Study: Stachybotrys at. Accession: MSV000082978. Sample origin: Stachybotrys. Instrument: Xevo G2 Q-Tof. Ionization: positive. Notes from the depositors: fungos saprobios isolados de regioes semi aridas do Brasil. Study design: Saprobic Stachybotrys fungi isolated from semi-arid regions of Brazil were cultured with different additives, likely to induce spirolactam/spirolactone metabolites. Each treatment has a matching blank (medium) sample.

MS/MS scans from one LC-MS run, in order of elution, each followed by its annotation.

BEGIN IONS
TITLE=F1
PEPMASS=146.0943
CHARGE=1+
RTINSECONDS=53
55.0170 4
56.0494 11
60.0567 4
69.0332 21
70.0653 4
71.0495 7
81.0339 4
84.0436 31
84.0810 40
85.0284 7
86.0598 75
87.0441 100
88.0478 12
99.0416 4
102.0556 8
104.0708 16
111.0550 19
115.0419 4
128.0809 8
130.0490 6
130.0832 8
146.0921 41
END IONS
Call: Formula C5H11N3O2, ion [M+H]+. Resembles 4-guanidinobutanoic acid (N=C(N)NCCCC(=O)O) but not peak for peak; possibly an isomer.
Peak assignments: m/z 69.0332 C4H5O+ loss of CH7N3O | m/z 86.0598 C4H8NO+ loss of CH4N2O | m/z 87.0441 C4H7O2+ loss of CH5N3 | m/z 104.0708 C4H10NO2+ loss of CH2N2 | m/z 111.0550 C5H7N2O+ loss of H2O + NH3 | m/z 128.0809 C5H10N3O+ loss of H2O | m/z 146.0921 C5H12N3O2+ precursor

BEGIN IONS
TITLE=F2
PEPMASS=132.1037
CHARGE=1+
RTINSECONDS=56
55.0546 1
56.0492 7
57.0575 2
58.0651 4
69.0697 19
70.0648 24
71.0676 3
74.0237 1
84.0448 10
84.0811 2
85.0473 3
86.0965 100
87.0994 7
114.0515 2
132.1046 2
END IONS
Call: Composition C6H14NO2+; not identified further. Estimated probability 1.00.
Peak assignments: m/z 56.0492 C3H6N+ loss of C3H8O2 | m/z 58.0651 C3H8N+ loss of C3H6O2 | m/z 69.0697 C5H9+ loss of CH5NO2 | m/z 70.0648 C4H8N+ loss of C2H6O2 | m/z 84.0448 C4H6NO+ loss of C2H8O | m/z 86.0965 C5H12N+ loss of CH2O2

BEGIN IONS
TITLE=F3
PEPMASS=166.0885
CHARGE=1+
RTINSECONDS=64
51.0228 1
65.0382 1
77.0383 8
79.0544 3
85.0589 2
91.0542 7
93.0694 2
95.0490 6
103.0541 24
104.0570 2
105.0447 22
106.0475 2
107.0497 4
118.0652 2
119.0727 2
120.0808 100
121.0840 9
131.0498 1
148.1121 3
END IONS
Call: Best structure, with high confidence: Phenylalanine, NC(Cc1ccccc1)C(=O)O (C9H11NO2, [M+H]+). Likely class: Carboxylic acids and derivatives. Estimated probability 0.93.
Peak assignments: m/z 77.0383 C6H5+ phenyl | m/z 91.0542 C7H7+ benzyl/tropylium | m/z 95.0490 C6H7O+ loss of C3H5NO | m/z 103.0541 C8H7+ loss of CH5NO2 | m/z 120.0808 C8H10N+ phenylalanine immonium
Candidates for C9H11NO2 [M+H]+, with the chance of each: Phenylalanine, NC(Cc1ccccc1)C(=O)O 0.93 | something else 0.07

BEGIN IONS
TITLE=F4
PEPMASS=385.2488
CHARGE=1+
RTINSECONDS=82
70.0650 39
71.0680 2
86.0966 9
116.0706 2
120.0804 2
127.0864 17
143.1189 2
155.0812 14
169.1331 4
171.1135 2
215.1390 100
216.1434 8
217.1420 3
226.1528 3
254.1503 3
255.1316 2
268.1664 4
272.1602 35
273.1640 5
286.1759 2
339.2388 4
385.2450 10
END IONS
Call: Ion C18H33N4O5+, likely [M+H]+ of C18H32N4O5; structure open. Likely class: Polypeptides. Estimated probability 0.97.
Peak assignments: m/z 70.0650 C4H8N+ | m/z 86.0966 C5H12N+ | m/z 127.0864 C6H11N2O+ | m/z 155.0812 C7H11N2O2+ | m/z 215.1390 C10H19N2O3+ loss of C8H14N2O2 | m/z 272.1602 C12H22N3O4+ loss of C6H11NO | m/z 385.2450 C18H33N4O5+ precursor
Candidates for C18H32N4O5 [M+H]+, with the chance of each: CCC(C)C(N)C(=O)NCC(=O)N1CCCC1C(=O)NC(C(=O)O)C(C)C (in silico) 0.11 | CC(C)CC(N)C(=O)NCC(=O)N1CCCC1C(=O)NC(C(=O)O)C(C)C (in silico) 0.11 | something else 0.78

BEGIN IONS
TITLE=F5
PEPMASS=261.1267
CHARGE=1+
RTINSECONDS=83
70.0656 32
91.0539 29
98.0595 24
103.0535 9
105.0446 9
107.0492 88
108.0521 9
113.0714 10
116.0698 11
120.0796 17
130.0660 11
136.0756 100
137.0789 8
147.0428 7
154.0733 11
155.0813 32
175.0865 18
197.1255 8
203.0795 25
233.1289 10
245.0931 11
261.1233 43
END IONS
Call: Composition C14H17N2O3+; not identified further. Likely class: Carboxylic acids and derivatives. Estimated probability 1.00.
Peak assignments: m/z 70.0656 C4H8N+ loss of C10H9NO3 | m/z 91.0539 C7H7+ loss of C7H10N2O3 | m/z 98.0595 C5H8NO+ loss of C9H9NO2 | m/z 103.0535 C8H7+ loss of C6H10N2O3 | m/z 105.0446 C6H5N2+ loss of C8H12O3 | m/z 107.0492 C7H7O+ loss of C7H10N2O2 | m/z 113.0714 C5H9N2O+ loss of C9H8O2 | m/z 116.0698 C5H10NO2+ loss of C9H7NO | m/z 120.0796 C8H10N+ loss of C6H7NO3 | m/z 136.0756 C8H10NO+ loss of C6H7NO2 | m/z 147.0428 C9H7O2+ loss of C5H10N2O | m/z 154.0733 C7H10N2O2+• | m/z 155.0813 C7H11N2O2+ loss of C7H6O | m/z 175.0865 C10H11N2O+ loss of C4H6O2 | m/z 233.1289 C13H17N2O2+ loss of CO | m/z 245.0931 C13H13N2O3+ loss of CH4 | m/z 261.1233 C14H17N2O3+ precursor

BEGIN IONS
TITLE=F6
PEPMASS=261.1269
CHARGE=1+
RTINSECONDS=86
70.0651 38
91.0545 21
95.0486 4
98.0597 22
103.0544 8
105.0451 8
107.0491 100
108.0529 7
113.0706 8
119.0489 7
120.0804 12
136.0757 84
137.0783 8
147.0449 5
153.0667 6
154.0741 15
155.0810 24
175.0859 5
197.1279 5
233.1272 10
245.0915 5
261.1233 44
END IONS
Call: Composition C14H17N2O3+; not identified further. Likely class: Carboxylic acids and derivatives. Estimated probability 1.00.
Peak assignments: m/z 70.0651 C4H8N+ loss of C10H9NO3 | m/z 91.0545 C7H7+ loss of C7H10N2O3 | m/z 95.0486 C6H7O+ loss of C8H10N2O2 | m/z 98.0597 C5H8NO+ loss of C9H9NO2 | m/z 103.0544 C8H7+ loss of C6H10N2O3 | m/z 105.0451 C6H5N2+ loss of C8H12O3 | m/z 107.0491 C7H7O+ loss of C7H10N2O2 | m/z 113.0706 C5H9N2O+ loss of C9H8O2 | m/z 119.0489 C8H7O+ loss of C6H10N2O2 | m/z 120.0804 C8H10N+ loss of C6H7NO3 | m/z 136.0757 C8H10NO+ loss of C6H7NO2 | m/z 147.0449 C9H7O2+ loss of C5H10N2O | m/z 154.0741 C7H10N2O2+• | m/z 155.0810 C7H11N2O2+ loss of C7H6O | m/z 175.0859 C10H11N2O+ loss of C4H6O2 | m/z 233.1272 C13H17N2O2+ loss of CO | m/z 245.0915 C13H13N2O3+ loss of CH4 | m/z 261.1233 C14H17N2O3+ precursor

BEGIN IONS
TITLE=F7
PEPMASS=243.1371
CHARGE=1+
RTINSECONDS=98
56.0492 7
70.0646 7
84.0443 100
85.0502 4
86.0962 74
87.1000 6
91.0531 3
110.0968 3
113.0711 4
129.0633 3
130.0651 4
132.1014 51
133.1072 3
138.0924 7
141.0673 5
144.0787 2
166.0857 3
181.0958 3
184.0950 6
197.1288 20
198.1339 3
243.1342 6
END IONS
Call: Level 3: related to the [M+H]+ ion of Pyroglutamylvaline, CC(C)C(NC(=O)C1CCC(=O)N1)C(=O)O, with +CH2 (+14.0157 Da). 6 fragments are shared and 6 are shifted. That gives C11H18N2O4 ([M+H]+). The formula is firmer than the structure.
Peak assignments: m/z 56.0492 C3H6N+ loss of C8H13NO4 | m/z 70.0646 C4H8N+ loss of C7H11NO4 | m/z 84.0443 C4H6NO+ loss of C7H13NO3 | m/z 86.0962 C5H12N+ loss of C6H7NO4 | m/z 132.1014 C6H14NO2+ loss of C5H5NO2 | m/z 197.1288 C10H17N2O2+ loss of CH2O2 | m/z 243.1342 C11H19N2O4+ precursor

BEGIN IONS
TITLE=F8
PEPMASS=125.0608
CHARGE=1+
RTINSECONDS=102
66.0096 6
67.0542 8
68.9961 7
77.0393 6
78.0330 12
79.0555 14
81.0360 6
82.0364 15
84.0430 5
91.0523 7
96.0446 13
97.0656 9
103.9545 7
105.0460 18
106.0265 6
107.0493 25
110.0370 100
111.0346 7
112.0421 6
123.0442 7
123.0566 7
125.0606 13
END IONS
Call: Ion C7H9O2+, likely [M+H]+ of C7H8O2; structure open. Estimated probability 0.91.
Peak assignments: m/z 67.0542 C5H7+ loss of C2H2O2 | m/z 68.9961 C3HO2+ loss of C4H8 | m/z 77.0393 C6H5+ loss of CH4O2 | m/z 97.0656 C6H9O+ loss of CO | m/z 107.0493 C7H7O+ loss of H2O | m/z 110.0370 C6H6O2+•
Candidates for C7H8O2 [M+H]+, with the chance of each: 4-methylbenzene-1,3-diol, Cc1ccc(O)cc1O 0.06 | Methylhydroquinone, Cc1cc(O)ccc1O 0.04 | C=CC1(C)C=CC(=O)O1 0.04 | something else 0.86

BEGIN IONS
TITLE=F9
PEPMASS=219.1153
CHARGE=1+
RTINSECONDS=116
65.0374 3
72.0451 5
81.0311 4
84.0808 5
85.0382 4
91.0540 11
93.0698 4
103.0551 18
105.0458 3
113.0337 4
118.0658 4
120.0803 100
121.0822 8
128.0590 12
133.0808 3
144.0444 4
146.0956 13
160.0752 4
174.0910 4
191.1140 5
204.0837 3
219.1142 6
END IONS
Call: Ion C12H15N2O2+, likely [M+H]+ of C12H14N2O2; structure open. Likely class: Carboxylic acids and derivatives. Estimated probability 0.95.
Peak assignments: m/z 72.0451 C3H6NO+ loss of C9H9NO | m/z 84.0808 C5H10N+ loss of C7H5NO2 | m/z 91.0540 C7H7+ loss of C5H8N2O2 | m/z 103.0551 C8H7+ loss of C4H8N2O2 | m/z 113.0337 C4H5N2O2+ loss of C8H10 | m/z 120.0803 C8H10N+ loss of C4H5NO2 | m/z 146.0956 C10H12N+ loss of C2H3NO2 | m/z 160.0752 C10H10NO+ loss of C2H5NO | m/z 174.0910 C11H12NO+ loss of CH3NO | m/z 219.1142 C12H15N2O2+ precursor
Candidates for C12H14N2O2 [M+H]+, with the chance of each: Cyclo(L-Phe-Ala), CC1NC(=O)C(Cc2ccccc2)NC1=O 0.45 | something else 0.55

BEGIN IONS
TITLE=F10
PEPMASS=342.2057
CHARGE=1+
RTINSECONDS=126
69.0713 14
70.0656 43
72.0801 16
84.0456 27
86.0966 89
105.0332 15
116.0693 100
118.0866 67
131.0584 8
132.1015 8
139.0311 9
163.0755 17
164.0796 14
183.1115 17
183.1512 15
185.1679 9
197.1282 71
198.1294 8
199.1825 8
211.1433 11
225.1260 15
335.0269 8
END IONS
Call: Ion C16H28N3O5+, likely [M+H]+ of C16H27N3O5; structure open. Estimated probability 0.94.
Peak assignments: m/z 70.0656 C4H8N+ | m/z 72.0801 C4H10N+ | m/z 86.0966 C5H12N+ | m/z 105.0332 C7H5O+ | m/z 116.0693 C5H10NO2+ | m/z 118.0866 C5H12NO2+ | m/z 132.1015 C6H14NO2+ | m/z 163.0755 C10H11O2+ loss of C6H17N3O3 | m/z 183.1115 C9H15N2O2+ loss of C7H13NO3 | m/z 197.1282 C10H17N2O2+ loss of C6H11NO3 | m/z 211.1433 C11H19N2O2+ loss of C5H9NO3 | m/z 225.1260 C14H15N3+•

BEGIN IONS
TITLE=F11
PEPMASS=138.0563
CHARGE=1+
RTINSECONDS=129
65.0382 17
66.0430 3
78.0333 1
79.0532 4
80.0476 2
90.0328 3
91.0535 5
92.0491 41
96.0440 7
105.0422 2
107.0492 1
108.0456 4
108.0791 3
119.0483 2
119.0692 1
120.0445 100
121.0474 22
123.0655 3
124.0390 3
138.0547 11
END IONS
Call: Composition C7H8NO2+; not identified further. Likely class: Benzene and substituted derivatives. Estimated probability 1.00.
Peak assignments: m/z 65.0382 C5H5+ loss of C2H3NO2 | m/z 92.0491 C6H6N+ loss of CH2O2 | m/z 96.0440 C5H6NO+ loss of C2H2O | m/z 120.0445 C7H6NO+ loss of H2O | m/z 138.0547 C7H8NO2+ precursor

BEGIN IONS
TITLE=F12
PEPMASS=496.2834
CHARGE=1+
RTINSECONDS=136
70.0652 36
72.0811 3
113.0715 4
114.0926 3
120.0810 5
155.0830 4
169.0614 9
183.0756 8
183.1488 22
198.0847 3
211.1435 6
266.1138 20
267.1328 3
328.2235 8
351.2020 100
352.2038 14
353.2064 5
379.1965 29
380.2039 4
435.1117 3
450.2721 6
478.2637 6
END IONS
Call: Ion C23H38N5O7+, likely [M+H]+ of C23H37N5O7; structure open. Estimated probability 0.92.
Peak assignments: m/z 70.0652 C4H8N+ | m/z 120.0810 C8H10N+ | m/z 169.0614 C7H9N2O3+ | m/z 183.0756 C8H11N2O3+ | m/z 183.1488 C10H19N2O+ | m/z 211.1435 C11H19N2O2+ | m/z 266.1138 C12H16N3O4+ | m/z 328.2235 C16H30N3O4+ loss of C7H8N2O3 | m/z 351.2020 C17H27N4O4+ loss of C6H11NO3 | m/z 379.1965 C18H27N4O5+ loss of C5H11NO2 | m/z 380.2039 C20H30NO6+ loss of C3H8N4O | m/z 450.2721 C22H36N5O5+ loss of CH2O2 | m/z 478.2637 C23H36N5O6+ loss of H2O
Candidates for C23H37N5O7 [M+H]+, with the chance of each: CCC(C)C(NC(=O)C1CCCN1C(=O)CNC(=O)C1CCC(=O)N1)C(=O)NC(C(=O)O)C(C)C (in silico) 0.07 | CC(C)CC(NC(=O)C1CCCN1C(=O)CNC(=O)C1CCC(=O)N1)C(=O)NC(C(=O)O)C(C)C (in silico) 0.04 | something else 0.89
